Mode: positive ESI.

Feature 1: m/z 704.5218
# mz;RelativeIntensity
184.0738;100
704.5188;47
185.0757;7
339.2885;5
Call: Ion C38H75NO8P+, likely [M+H]+ of C38H74NO8P; structure open. Class: Glycerophospholipids. Confidence 0.91. Retention 13.4 min.
Assigned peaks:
339.2885 = C21H39O3+
704.5188 = precursor

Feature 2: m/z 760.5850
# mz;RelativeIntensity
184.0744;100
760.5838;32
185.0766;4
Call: Fragments are those of a phosphatidylcholine. Mass fits PC 34:1, C42H82NO8P, as [M+H]+. Retention 13.2 min.

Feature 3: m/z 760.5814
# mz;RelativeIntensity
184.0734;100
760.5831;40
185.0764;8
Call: Ion C42H83NO8P+, likely [M+H]+ of C42H82NO8P; structure open. Confidence 0.98. Retention 13.7 min.

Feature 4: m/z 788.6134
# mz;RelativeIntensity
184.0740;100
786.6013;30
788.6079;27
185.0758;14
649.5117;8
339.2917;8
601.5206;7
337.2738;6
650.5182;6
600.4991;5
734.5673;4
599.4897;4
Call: [M+H]+ of PC 36:1, C44H86NO8P (rule-based lipid annotation). Only the total of carbons and double bonds is known. Retention 13.4 min.
Assigned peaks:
337.2738 = C21H37O3+
339.2917 = C21H39O3+
650.5182 = C35H73NO7P+
734.5673 = C40H81NO8P+ loss of C4H6

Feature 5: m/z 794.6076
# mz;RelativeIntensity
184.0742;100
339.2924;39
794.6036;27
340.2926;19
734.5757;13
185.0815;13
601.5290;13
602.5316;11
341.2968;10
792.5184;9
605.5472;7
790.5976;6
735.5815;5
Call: ether phosphatidylcholine; PC O-38:5; C46H84NO7P; [M+H]+. Retention 13.2 min.
Assigned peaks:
339.2924 = C21H39O3+
794.6036 = precursor

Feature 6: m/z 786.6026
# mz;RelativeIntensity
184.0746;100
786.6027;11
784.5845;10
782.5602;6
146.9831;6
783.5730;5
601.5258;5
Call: Composition C44H85NO8P+; not identified further. Confidence 1.00. Retention 13.2 min.
Assigned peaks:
146.9831 = C4H4O4P+
601.5258 = C39H69O4+
786.6027 = precursor

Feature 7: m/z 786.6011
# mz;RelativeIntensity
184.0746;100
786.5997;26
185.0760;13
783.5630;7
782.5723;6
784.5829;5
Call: Composition C44H85NO8P+; not identified further. Class: Glycerophospholipids. Confidence 1.00. Retention 13.8 min.

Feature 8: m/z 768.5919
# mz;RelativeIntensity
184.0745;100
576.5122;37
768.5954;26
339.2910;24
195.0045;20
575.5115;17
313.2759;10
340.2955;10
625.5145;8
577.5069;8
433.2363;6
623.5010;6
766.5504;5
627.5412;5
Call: ether phosphatidylcholine; PC O-36:4; C44H82NO7P; [M+H]+. Only the total of carbons and double bonds is known. Retention 13.2 min.
Assigned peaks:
195.0045 = C5H8O6P+
313.2759 = C19H37O3+
339.2910 = C21H39O3+
433.2363 = C21H38O7P+
576.5122 = C33H71NO4P+
627.5412 = C41H71O4+
768.5954 = precursor

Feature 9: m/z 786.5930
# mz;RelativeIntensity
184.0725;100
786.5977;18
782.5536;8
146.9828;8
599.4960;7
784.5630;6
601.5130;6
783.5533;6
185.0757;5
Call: Composition C44H85NO8P+; not identified further. Confidence 0.99. Retention 13.3 min.

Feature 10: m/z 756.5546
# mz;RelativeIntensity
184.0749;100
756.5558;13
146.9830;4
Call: Ion C42H79NO8P+, likely [M+H]+ of C42H78NO8P; structure open. Class: Glycerophospholipids. Confidence 0.98. Retention 13.2 min.
Assigned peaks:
146.9830 = C4H4O4P+
756.5558 = precursor

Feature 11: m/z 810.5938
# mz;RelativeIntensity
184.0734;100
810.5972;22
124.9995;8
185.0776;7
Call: Ion C46H85NO8P+, likely [M+H]+ of C46H84NO8P; structure open. Class: Glycerophospholipids. Confidence 0.96. Retention 13.5 min.

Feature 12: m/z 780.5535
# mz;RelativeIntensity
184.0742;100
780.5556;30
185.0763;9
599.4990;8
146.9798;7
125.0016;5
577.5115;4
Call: Ion C44H79NO8P+, likely [M+H]+ of C44H78NO8P; structure open. Confidence 0.97. Retention 13.7 min.

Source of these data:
Organism or sample type: Homo sapiens
Instrument: maXis
Preparation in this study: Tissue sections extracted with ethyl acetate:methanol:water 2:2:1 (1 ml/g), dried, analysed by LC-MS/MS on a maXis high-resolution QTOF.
Clinical group: cystic fibrosis
Material: lung tissue
Extract: ethyl acetate:methanol:water 2:2:1
Project: Cystic Fibrosis Human lung tissue
Keywords: cystic fibrosis, human tissue, lung
